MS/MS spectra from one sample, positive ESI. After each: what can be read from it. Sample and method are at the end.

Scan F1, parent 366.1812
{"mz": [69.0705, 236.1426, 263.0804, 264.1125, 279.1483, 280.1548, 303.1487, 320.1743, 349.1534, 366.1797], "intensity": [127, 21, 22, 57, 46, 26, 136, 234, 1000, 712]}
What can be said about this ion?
C21H24N3O3+; most likely C21H23N3O3 as [M+H]+. No structure assigned. (p = 0.97). Eluted at 46.9 min.
Assigned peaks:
- 69.0705: C5H9+
- 264.1125: C16H14N3O+
- 279.1483: C18H19N2O+
- 303.1487: C20H19N2O+
- 320.1743: C20H22N3O+
- 349.1534: C21H21N2O3+
- 366.1797: C21H24N3O3+ precursor

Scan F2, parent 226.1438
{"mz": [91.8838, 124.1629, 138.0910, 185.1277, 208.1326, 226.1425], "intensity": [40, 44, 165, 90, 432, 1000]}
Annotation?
C12H20NO3+; most likely C12H19NO3 as [M+H]+. No structure assigned. (p = 0.90). Eluted at 46.9 min.
Assigned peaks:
- 138.0910: C8H12NO+
- 208.1326: C12H18NO2+
- 226.1425: C12H20NO3+ precursor
Possible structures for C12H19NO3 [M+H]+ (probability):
- 1-(2,4-dimethoxyphenyl)-2-(dimethylamino)ethanol, COc1ccc(C(O)CN(C)C)c(OC)c1 0.11
- Macromerine, COc1ccc(C(O)CN(C)C)cc1OC 0.03
- not listed 0.86

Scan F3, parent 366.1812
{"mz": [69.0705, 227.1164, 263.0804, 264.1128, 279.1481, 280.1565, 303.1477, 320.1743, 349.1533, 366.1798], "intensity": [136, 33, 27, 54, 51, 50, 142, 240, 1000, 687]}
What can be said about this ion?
C21H24N3O3+; most likely C21H23N3O3 as [M+H]+. No structure assigned. (p = 0.97). Eluted at 47.0 min.
Assigned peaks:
- 69.0705: C5H9+
- 264.1128: C16H14N3O+
- 279.1481: C18H19N2O+
- 303.1477: C20H19N2O+
- 320.1743: C20H22N3O+
- 349.1533: C21H21N2O3+
- 366.1798: C21H24N3O3+ precursor

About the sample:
Sample origin: Streptomyces coelicolor
Acquired on: Diones UltiMate 3000
Study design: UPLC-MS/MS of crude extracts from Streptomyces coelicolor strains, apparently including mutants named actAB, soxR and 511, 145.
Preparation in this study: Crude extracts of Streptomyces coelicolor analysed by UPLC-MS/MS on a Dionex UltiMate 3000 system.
Dataset: Streptomyces data August 2019
